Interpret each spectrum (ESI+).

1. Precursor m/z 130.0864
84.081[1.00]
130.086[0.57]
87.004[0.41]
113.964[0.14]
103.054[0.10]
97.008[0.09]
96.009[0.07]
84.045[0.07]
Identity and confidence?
Likely formula C6H11NO2 ([M+H]+, ion C6H12NO2+). (p = 0.92). Elutes at 0.5 min.
Peak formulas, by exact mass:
- m/z 84.045 C4H6NO+ (C2H6O lost)
- m/z 84.081 C5H10N+ (CH2O2 lost)
- m/z 130.086 precursor
Structure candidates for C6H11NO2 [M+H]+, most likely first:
- Pipecolic acid, O=C(O)C1CCCCN1: 16%
- N-Methyl-L-proline, CN1CCCC1C(=O)O: 4%
- 4-Methyl-2-pyroolidine carboxylic acid, CC1CNC(C(=O)O)C1: 4%
- not listed: 76%

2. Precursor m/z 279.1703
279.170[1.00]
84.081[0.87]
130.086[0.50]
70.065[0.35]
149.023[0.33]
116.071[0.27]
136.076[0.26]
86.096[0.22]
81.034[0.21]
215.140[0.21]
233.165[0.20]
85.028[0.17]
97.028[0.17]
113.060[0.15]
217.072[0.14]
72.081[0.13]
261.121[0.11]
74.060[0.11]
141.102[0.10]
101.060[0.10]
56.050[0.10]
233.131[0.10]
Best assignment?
Likely formula C15H22N2O3 ([M+H]+, ion C15H23N2O3+). (p = 0.81). Elutes at 0.6 min.
Peak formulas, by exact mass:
- m/z 56.050 C3H6N+
- m/z 70.065 C4H8N+
- m/z 72.081 C4H10N+
- m/z 74.060 C3H8NO+
- m/z 81.034 C5H5O+
- m/z 84.081 C5H10N+
- m/z 85.028 C4H5O2+
- m/z 86.096 C5H12N+
- m/z 97.028 C5H5O2+
- m/z 101.060 C5H9O2+
- m/z 113.060 C6H9O2+
- m/z 116.071 C5H10NO2+
- m/z 130.086 C6H12NO2+
- m/z 136.076 C8H10NO+
- m/z 141.102 C7H13N2O+
- m/z 149.023 C8H5O3+
- m/z 215.140 C10H19N2O3+ (C5H4 lost)
- m/z 233.165 C14H21N2O+ (CH2O2 lost)
- m/z 279.170 precursor

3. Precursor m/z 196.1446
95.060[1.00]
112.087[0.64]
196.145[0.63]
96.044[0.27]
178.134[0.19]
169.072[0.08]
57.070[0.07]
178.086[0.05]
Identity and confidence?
Likely formula C10H17N3O ([M+H]+, ion C10H18N3O+). Likely class: Fatty Acyls. (p = 0.97). Elutes at 0.6 min.
Peak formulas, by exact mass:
- m/z 57.070 C4H9+
- m/z 95.060 C5H7N2+
- m/z 96.044 C5H6NO+
- m/z 112.087 C5H10N3+ (C5H8O lost)
- m/z 178.134 C10H16N3+ (H2O lost)
- m/z 196.145 precursor

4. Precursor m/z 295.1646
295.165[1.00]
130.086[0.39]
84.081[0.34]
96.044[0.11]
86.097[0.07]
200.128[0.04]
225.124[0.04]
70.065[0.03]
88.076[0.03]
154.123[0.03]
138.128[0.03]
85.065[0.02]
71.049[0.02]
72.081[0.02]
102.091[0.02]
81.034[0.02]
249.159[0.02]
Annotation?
Ion formula C15H23N2O4+; adduct and structure open. (p = 0.92). Elutes at 0.6 min.
Peak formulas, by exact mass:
- m/z 70.065 C4H8N+
- m/z 71.049 C4H7O+
- m/z 72.081 C4H10N+
- m/z 81.034 C5H5O+
- m/z 84.081 C5H10N+
- m/z 85.065 C5H9O+
- m/z 86.097 C5H12N+
- m/z 88.076 C4H10NO+
- m/z 96.044 C5H6NO+
- m/z 102.091 C5H12NO+
- m/z 130.086 C6H12NO2+
- m/z 138.128 C9H16N+
- m/z 154.123 C9H16NO+
- m/z 200.128 C10H18NO3+ (C5H5NO lost)
- m/z 225.124 C11H17N2O3+ (C4H6O lost)
- m/z 249.159 C14H21N2O2+ (CH2O2 lost)
- m/z 295.165 precursor

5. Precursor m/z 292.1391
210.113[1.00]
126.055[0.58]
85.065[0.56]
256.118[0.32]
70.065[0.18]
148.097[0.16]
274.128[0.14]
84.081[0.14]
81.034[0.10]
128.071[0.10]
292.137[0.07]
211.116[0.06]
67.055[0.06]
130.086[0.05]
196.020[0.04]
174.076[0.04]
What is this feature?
Likely formula C12H21NO7 ([M+H]+, ion C12H22NO7+). (p = 0.93). Elutes at 0.6 min.
Peak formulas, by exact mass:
- m/z 67.055 C5H7+
- m/z 70.065 C4H8N+
- m/z 81.034 C5H5O+
- m/z 84.081 C5H10N+
- m/z 85.065 C5H9O+
- m/z 126.055 C6H8NO2+
- m/z 128.071 C6H10NO2+
- m/z 130.086 C6H12NO2+
- m/z 148.097 C6H14NO3+
- m/z 174.076 C7H12NO4+
- m/z 210.113 C11H16NO3+ (CH6O4 lost)
- m/z 256.118 C12H18NO5+ (2 H2O lost)
- m/z 274.128 C12H20NO6+ (H2O lost)
- m/z 292.137 precursor

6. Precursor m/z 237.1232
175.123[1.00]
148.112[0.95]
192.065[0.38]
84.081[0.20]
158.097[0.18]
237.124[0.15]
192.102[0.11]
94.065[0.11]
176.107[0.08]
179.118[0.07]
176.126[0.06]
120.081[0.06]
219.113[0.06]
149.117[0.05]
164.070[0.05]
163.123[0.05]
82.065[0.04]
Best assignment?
Ion formula C12H17N2O3+; adduct and structure open. (p = 1.00). Elutes at 0.6 min.
Peak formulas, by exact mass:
- m/z 82.065 C5H8N+
- m/z 84.081 C5H10N+
- m/z 94.065 C6H8N+
- m/z 120.081 C8H10N+
- m/z 148.112 C10H14N+ (C2H3NO3 lost)
- m/z 158.097 C11H12N+ (CH5NO3 lost)
- m/z 163.123 C10H15N2+ (C2H2O3 lost)
- m/z 164.070 C9H10NO2+ (C3H7NO lost)
- m/z 175.123 C11H15N2+ (CH2O3 lost)
- m/z 176.107 C11H14NO+ (CH3NO2 lost)
- m/z 179.118 C10H15N2O+ (C2H2O2 lost)
- m/z 192.065 C10H10NO3+ (C2H7N lost)
- m/z 192.102 C11H14NO2+ (CH3NO lost)
- m/z 219.113 C12H15N2O2+ (H2O lost)
- m/z 237.124 precursor
Structure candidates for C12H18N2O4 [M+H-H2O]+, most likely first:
- pyrraline, NC(CCCCn1c(C=O)ccc1CO)C(=O)O: 25%
- not listed: 75%

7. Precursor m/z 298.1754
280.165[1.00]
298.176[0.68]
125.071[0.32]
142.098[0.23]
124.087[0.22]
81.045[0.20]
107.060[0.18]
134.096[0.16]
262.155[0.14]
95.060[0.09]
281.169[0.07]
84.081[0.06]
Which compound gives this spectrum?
Likely formula C14H23N3O4 ([M+H]+, ion C14H24N3O4+). (p = 0.83). Elutes at 0.7 min.
Peak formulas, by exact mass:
- m/z 81.045 C4H5N2+
- m/z 84.081 C5H10N+
- m/z 95.060 C5H7N2+
- m/z 107.060 C6H7N2+
- m/z 124.087 C6H10N3+
- m/z 125.071 C6H9N2O+
- m/z 134.096 C9H12N+
- m/z 142.098 C6H12N3O+
- m/z 262.155 C14H20N3O2+ (2 H2O lost)
- m/z 280.165 C14H22N3O3+ (H2O lost)
- m/z 298.176 precursor
Structure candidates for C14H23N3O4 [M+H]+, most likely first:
- O=C(O)CCCCCCC(=O)NC(CO)Cc1cnc[nH]1 (in silico): 17%
- not listed: 83%

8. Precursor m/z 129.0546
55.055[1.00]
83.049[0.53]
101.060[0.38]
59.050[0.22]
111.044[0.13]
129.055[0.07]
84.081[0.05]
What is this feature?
Ion formula C6H9O3+; adduct and structure open. (p = 1.00). Elutes at 0.7 min.
Peak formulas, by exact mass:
- m/z 55.055 C4H7+ (C2H2O3 lost)
- m/z 59.050 C3H7O+ (C3H2O2 lost)
- m/z 83.049 C5H7O+ (CH2O2 lost)
- m/z 101.060 C5H9O2+ (CO lost)
- m/z 111.044 C6H7O2+ (H2O lost)
- m/z 129.055 precursor

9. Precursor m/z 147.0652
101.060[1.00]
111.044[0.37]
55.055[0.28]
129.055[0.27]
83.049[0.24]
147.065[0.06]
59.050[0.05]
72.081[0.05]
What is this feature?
adipic acid, C6H10O4, [M+H]+, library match (level 2). SMILES OC(=O)CCCCC(=O)O. Elutes at 0.7 min.
Peak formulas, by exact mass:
- m/z 55.055 C4H7+ (C2H4O4 lost)
- m/z 59.050 C3H7O+ (C3H4O3 lost)
- m/z 83.049 C5H7O+ (CH2O2 + H2O lost)
- m/z 101.060 C5H9O2+ (CH2O2 lost)
- m/z 111.044 C6H7O2+ (2 H2O lost)
- m/z 129.055 C6H9O3+ (H2O lost)
- m/z 147.065 precursor

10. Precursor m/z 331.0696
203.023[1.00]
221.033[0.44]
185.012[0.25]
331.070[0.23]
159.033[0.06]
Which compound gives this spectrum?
Not annotated. Elutes at 0.7 min.

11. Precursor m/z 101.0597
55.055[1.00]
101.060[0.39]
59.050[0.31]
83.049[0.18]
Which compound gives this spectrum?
Ion formula C5H9O2+; adduct and structure open. Likely class: Lactones. Possibly formed in the source. (p = 1.00). Elutes at 0.7 min.
Peak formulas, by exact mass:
- m/z 55.055 C4H7+ (CH2O2 lost)
- m/z 59.050 C3H7O+ (C2H2O lost)
- m/z 83.049 C5H7O+ (H2O lost)
- m/z 101.060 precursor

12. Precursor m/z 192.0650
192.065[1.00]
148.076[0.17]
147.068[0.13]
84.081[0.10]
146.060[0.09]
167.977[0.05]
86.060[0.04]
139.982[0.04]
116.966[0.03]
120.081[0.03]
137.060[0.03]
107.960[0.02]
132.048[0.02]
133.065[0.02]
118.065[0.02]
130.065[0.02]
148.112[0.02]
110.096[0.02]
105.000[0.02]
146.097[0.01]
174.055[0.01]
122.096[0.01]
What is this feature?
Ion formula C10H10NO3+; adduct and structure open. (p = 1.00). Elutes at 0.8 min.
Peak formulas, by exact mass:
- m/z 118.065 C8H8N+ (C2H2O3 lost)
- m/z 120.081 C8H10N+ (C2O3 lost)
- m/z 130.065 C9H8N+ (CH2O3 lost)
- m/z 133.065 C9H9O+ (CHNO2 lost)
- m/z 137.060 C8H9O2+ (C2HNO lost)
- m/z 146.060 C9H8NO+ (CH2O2 lost)
- m/z 147.068 C9H9NO+•
- m/z 148.076 C9H10NO+ (CO2 lost)
- m/z 174.055 C10H8NO2+ (H2O lost)
- m/z 192.065 precursor

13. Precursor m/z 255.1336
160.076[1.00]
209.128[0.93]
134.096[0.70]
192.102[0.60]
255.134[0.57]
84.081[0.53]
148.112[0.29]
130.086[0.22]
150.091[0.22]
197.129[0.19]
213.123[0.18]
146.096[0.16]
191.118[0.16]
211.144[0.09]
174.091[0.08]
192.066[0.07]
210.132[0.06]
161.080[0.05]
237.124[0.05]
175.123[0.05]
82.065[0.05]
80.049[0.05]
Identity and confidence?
Likely formula C12H18N2O4 ([M+H]+, ion C12H19N2O4+). (p = 0.94). Elutes at 0.8 min.
Peak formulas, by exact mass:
- m/z 80.049 C5H6N+
- m/z 82.065 C5H8N+
- m/z 84.081 C5H10N+
- m/z 130.086 C6H12NO2+
- m/z 134.096 C9H12N+
- m/z 146.096 C10H12N+
- m/z 148.112 C10H14N+
- m/z 150.091 C9H12NO+
- m/z 160.076 C10H10NO+ (C2H9NO3 lost)
- m/z 174.091 C11H12NO+ (CH7NO3 lost)
- m/z 175.123 C11H15N2+ (CH4O4 lost)
- m/z 191.118 C11H15N2O+ (CH2O2 + H2O lost)
- m/z 192.066 C10H10NO3+ (C2H9NO lost)
- m/z 192.102 C11H14NO2+ (CH5NO2 lost)
- m/z 197.129 C10H17N2O2+ (C2H2O2 lost)
- m/z 209.128 C11H17N2O2+ (CH2O2 lost)
- m/z 211.144 C11H19N2O2+ (CO2 lost)
- m/z 213.123 C10H17N2O3+ (C2H2O lost)
- m/z 237.124 C12H17N2O3+ (H2O lost)
- m/z 255.134 precursor
Structure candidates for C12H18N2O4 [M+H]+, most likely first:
- pyrraline, NC(CCCCn1c(C=O)ccc1CO)C(=O)O: 9%
- NC(CCCCn1cccc1C(=O)CO)C(=O)O (in silico): 5%
- not listed: 86%

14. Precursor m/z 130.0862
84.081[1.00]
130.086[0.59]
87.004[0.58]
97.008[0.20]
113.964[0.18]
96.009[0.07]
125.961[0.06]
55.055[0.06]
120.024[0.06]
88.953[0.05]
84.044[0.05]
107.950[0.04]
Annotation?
Ion formula C6H12NO2+; adduct and structure open. Likely class: Carboxylic acids and derivatives. Possibly formed in the source. (p = 1.00). Elutes at 0.9 min.
Peak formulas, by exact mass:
- m/z 55.055 C4H7+ (C2H5NO2 lost)
- m/z 84.044 C4H6NO+ (C2H6O lost)
- m/z 84.081 C5H10N+ (CH2O2 lost)
- m/z 130.086 precursor

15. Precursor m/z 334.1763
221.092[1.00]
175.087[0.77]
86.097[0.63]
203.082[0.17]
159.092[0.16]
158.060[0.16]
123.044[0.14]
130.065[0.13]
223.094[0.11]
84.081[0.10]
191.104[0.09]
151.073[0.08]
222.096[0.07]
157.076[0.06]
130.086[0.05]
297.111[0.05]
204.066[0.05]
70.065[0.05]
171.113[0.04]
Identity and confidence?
Likely formula C17H23N3O4 ([M+H]+, ion C17H24N3O4+). (p = 0.95). Elutes at 0.9 min.
Peak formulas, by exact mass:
- m/z 70.065 C4H8N+
- m/z 84.081 C5H10N+
- m/z 86.097 C5H12N+
- m/z 123.044 C7H7O2+
- m/z 130.065 C9H8N+
- m/z 130.086 C6H12NO2+
- m/z 157.076 C10H9N2+
- m/z 158.060 C10H8NO+
- m/z 159.092 C10H11N2+
- m/z 171.113 C8H15N2O2+
- m/z 175.087 C10H11N2O+
- m/z 203.082 C11H11N2O2+
- m/z 204.066 C11H10NO3+
- m/z 221.092 C11H13N2O3+
Structure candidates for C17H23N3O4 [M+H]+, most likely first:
- CC(C)CC(N)C(=O)NC(CC1C(=O)Nc2ccccc21)C(=O)O (in silico): 11%
- not listed: 89%

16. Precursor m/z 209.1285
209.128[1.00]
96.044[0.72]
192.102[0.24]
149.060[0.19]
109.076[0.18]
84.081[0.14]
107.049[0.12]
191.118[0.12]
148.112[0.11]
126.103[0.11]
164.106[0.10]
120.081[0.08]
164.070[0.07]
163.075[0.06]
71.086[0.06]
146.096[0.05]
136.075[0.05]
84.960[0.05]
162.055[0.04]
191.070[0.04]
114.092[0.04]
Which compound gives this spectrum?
Ion formula C11H17N2O2+; adduct and structure open. (p = 0.97). Elutes at 0.9 min.
Peak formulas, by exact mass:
- m/z 71.086 C5H11+
- m/z 84.081 C5H10N+
- m/z 96.044 C5H6NO+
- m/z 107.049 C7H7O+
- m/z 109.076 C6H9N2+
- m/z 114.092 C6H12NO+ (C5H5NO lost)
- m/z 120.081 C8H10N+ (C3H7NO2 lost)
- m/z 136.075 C8H10NO+ (C3H7NO lost)
- m/z 146.096 C10H12N+ (CH5NO2 lost)
- m/z 148.112 C10H14N+ (CH3NO2 lost)
- m/z 149.060 C9H9O2+ (C2H8N2 lost)
- m/z 163.075 C10H11O2+ (CH6N2 lost)
- m/z 164.070 C9H10NO2+ (C2H7N lost)
- m/z 164.106 C10H14NO+ (CH3NO lost)
- m/z 191.118 C11H15N2O+ (H2O lost)
- m/z 192.102 C11H14NO2+ (NH3 lost)
- m/z 209.128 precursor

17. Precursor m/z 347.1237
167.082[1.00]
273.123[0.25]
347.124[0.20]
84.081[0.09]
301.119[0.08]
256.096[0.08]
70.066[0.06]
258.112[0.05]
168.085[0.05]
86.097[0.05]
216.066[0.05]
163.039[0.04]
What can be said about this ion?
Likely formula C17H18N2O6 ([M+H]+, ion C17H19N2O6+). (p = 0.95). Elutes at 0.9 min.
Peak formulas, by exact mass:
- m/z 70.066 C4H8N+
- m/z 84.081 C5H10N+
- m/z 86.097 C5H12N+
- m/z 163.039 C9H7O3+
- m/z 167.082 C8H11N2O2+
- m/z 216.066 C12H10NO3+
- m/z 256.096 C15H14NO3+ (C2H5NO3 lost)
- m/z 258.112 C15H16NO3+ (C2H3NO3 lost)
- m/z 273.123 C15H17N2O3+ (C2H2O3 lost)
- m/z 301.119 C16H17N2O4+ (CH2O2 lost)
- m/z 347.124 precursor

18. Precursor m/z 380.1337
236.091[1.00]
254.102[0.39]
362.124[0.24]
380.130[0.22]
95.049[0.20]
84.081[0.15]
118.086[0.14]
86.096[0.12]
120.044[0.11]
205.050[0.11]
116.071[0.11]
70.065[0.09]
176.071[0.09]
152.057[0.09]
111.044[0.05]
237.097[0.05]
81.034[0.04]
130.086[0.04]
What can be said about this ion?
Level 4: C18H22NO8+. Elutes at 0.9 min.
Peak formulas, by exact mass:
- m/z 70.065 C4H8N+
- m/z 81.034 C5H5O+
- m/z 84.081 C5H10N+
- m/z 86.096 C5H12N+
- m/z 95.049 C6H7O+
- m/z 111.044 C6H7O2+
- m/z 116.071 C5H10NO2+
- m/z 118.086 C5H12NO2+
- m/z 120.044 C7H6NO+
- m/z 130.086 C6H12NO2+
- m/z 176.071 C10H10NO2+
- m/z 205.050 C11H9O4+
- m/z 236.091 C12H14NO4+
- m/z 254.102 C12H16NO5+
- m/z 362.124 C18H20NO7+ (H2O lost)
- m/z 380.130 precursor

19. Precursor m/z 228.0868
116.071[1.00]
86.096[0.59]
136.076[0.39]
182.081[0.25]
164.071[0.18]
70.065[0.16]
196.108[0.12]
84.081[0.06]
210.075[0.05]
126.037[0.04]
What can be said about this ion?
Likely formula C10H13NO5 ([M+H]+, ion C10H14NO5+). Likely class: Carboxylic acids and derivatives. (p = 0.94). Elutes at 0.9 min.
Peak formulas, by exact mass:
- m/z 70.065 C4H8N+
- m/z 84.081 C5H10N+
- m/z 116.071 C5H10NO2+
- m/z 136.076 C8H10NO+ (C2H4O4 lost)
- m/z 164.071 C9H10NO2+ (CH2O2 + H2O lost)
- m/z 182.081 C9H12NO3+ (CH2O2 lost)
- m/z 210.075 C10H12NO4+ (H2O lost)

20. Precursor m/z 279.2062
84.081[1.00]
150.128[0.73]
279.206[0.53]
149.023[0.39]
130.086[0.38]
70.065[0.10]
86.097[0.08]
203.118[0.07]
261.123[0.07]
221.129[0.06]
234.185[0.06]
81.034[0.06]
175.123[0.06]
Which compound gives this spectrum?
Ion formula C16H27N2O2+; adduct and structure open. Likely class: Carboxylic acids and derivatives. (p = 0.99). Elutes at 0.9 min.
Peak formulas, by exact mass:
- m/z 70.065 C4H8N+
- m/z 81.034 C5H5O+
- m/z 84.081 C5H10N+
- m/z 86.097 C5H12N+
- m/z 130.086 C6H12NO2+
- m/z 150.128 C10H16N+
- m/z 175.123 C11H15N2+
- m/z 221.129 C12H17N2O2+ (C4H10 lost)
- m/z 234.185 C15H24NO+ (CH3NO lost)
- m/z 279.206 precursor

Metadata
Organism or sample type: Homo sapiens
Acquired on: Q Exactive
This injection: material: stool; treatment: stored dry (no buffer); method: C18 RP UHPLC positive, Q Exactive
Data set: Neurogerm Core buffer-stored samples.
Keywords: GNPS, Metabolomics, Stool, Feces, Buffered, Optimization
